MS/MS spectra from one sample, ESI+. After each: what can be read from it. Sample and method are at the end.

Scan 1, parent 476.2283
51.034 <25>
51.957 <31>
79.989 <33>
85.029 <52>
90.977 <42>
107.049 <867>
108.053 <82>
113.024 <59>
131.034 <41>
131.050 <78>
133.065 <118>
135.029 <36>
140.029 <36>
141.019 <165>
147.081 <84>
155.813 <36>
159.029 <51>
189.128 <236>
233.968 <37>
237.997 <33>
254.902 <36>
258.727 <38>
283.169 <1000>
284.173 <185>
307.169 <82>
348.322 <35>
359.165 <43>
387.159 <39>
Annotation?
Likely formula C25H30O8 ([M+NH4]+, ion C25H34NO8+). Elutes at 4.1 min.
Fragment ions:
- 359.165 = C24H23O3+ (loss of CH11NO5)
- 307.169 = C21H23O2+ (loss of C4H11NO6)
- 283.169 = C19H23O2+ (loss of C6H11NO6)
- 189.128 = C13H17O+
- 159.029 = C6H7O5+
- 147.081 = C10H11O+
- 141.019 = C6H5O4+
- 133.065 = C9H9O+
- 131.050 = C9H7O+
- 131.034 = C5H7O4+
- 113.024 = C5H5O3+
- 107.049 = C7H7O+
- 85.029 = C4H5O2+

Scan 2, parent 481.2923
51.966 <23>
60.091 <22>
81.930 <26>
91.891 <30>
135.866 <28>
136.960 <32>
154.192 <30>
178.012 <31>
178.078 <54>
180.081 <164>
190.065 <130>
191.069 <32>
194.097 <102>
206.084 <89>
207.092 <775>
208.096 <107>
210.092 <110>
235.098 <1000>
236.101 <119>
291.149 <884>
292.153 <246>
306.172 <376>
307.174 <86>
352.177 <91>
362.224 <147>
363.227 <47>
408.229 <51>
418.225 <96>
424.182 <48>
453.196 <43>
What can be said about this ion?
Likely formula C26H33N5O3 ([M+NH4]+, ion C26H37N6O3+). Class: Carboxylic acids and derivatives. Elutes at 4.5 min.
Possible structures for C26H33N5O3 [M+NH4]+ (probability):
- CCCCC(=O)N(Cc1ccc(-c2ccccc2-c2nn[nH]n2)cc1)C(C(=O)OCC)C(C)C, p=0.48
- CCCCC(=O)N(Cc1ccc(-c2ccccc2-c2nn[nH]n2)cc1)C(CCC)C(=O)OCC, p=0.03
- something else, p=0.49
Fragment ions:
- 418.225 = C24H28N5O2+ (loss of C2H9NO)
- 408.229 = C24H30N3O3+ (loss of C2H7N3)
- 362.224 = C23H28N3O+ (loss of C3H9N3O2)
- 352.177 = C19H22N5O2+ (loss of C7H15NO)
- 306.172 = C18H20N5+ (loss of C8H17NO3)
- 291.149 = C19H19N2O+ (loss of C7H18N4O2)
- 235.098 = C14H11N4+
- 210.092 = C14H12NO+
- 207.092 = C14H11N2+
- 194.097 = C14H12N+
- 190.065 = C14H8N+
- 180.081 = C13H10N+

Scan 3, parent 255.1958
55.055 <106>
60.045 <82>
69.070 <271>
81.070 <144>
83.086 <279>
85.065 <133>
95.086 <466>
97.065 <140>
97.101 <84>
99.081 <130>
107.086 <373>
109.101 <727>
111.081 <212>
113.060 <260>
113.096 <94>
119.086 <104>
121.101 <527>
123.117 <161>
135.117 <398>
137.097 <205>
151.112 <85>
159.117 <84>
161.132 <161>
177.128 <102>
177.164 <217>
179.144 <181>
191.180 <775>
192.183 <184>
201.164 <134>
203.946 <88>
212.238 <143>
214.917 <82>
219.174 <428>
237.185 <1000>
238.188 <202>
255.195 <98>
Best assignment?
Ion formula C15H27O3+; adduct and structure open. Elutes at 4.5 min.
Fragment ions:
- 255.195 = precursor
- 237.185 = C15H25O2+ (loss of H2O)
- 219.174 = C15H23O+ (loss of 2 H2O)
- 201.164 = C15H21+ (loss of 3 H2O)
- 191.180 = C14H23+ (loss of CH2O2 + H2O)
- 179.144 = C12H19O+ (loss of C3H8O2)
- 177.164 = C13H21+ (loss of C2H6O3)
- 177.128 = C12H17O+ (loss of C3H10O2)
- 161.132 = C12H17+ (loss of C3H10O3)
- 159.117 = C12H15+ (loss of C3H12O3)
- 151.112 = C10H15O+ (loss of C5H12O2)
- 137.097 = C9H13O+ (loss of C6H14O2)
- 135.117 = C10H15+ (loss of C5H12O3)
- 123.117 = C9H15+ (loss of C6H12O3)
- 121.101 = C9H13+ (loss of C6H14O3)
- 119.086 = C9H11+ (loss of C6H16O3)
- 113.096 = C7H13O+ (loss of C8H14O2)
- 113.060 = C6H9O2+ (loss of C9H18O)
- 111.081 = C7H11O+ (loss of C8H16O2)
- 109.101 = C8H13+ (loss of C7H14O3)
- 107.086 = C8H11+ (loss of C7H16O3)
- 99.081 = C6H11O+ (loss of C9H16O2)
- 97.101 = C7H13+ (loss of C8H14O3)
- 97.065 = C6H9O+ (loss of C9H18O2)
- 95.086 = C7H11+ (loss of C8H16O3)
- 85.065 = C5H9O+ (loss of C10H18O2)
- 83.086 = C6H11+ (loss of C9H16O3)
- 81.070 = C6H9+ (loss of C9H18O3)
- 69.070 = C5H9+ (loss of C10H18O3)
- 55.055 = C4H7+

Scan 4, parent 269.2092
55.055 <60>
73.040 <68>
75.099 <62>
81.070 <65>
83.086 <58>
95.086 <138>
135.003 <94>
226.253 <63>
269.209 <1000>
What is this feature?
Likely formula C14H30O3 ([M+Na]+, ion C14H30NaO3+). Another ion of the same compound would help confirm this. Elutes at 5.4 min.
Fragment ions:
- 269.209 = precursor
- 95.086 = C7H11+ (loss of C7H19NaO3)
- 83.086 = C6H11+ (loss of C8H19NaO3)
- 81.070 = C6H9+ (loss of C8H21NaO3)
- 55.055 = C4H7+
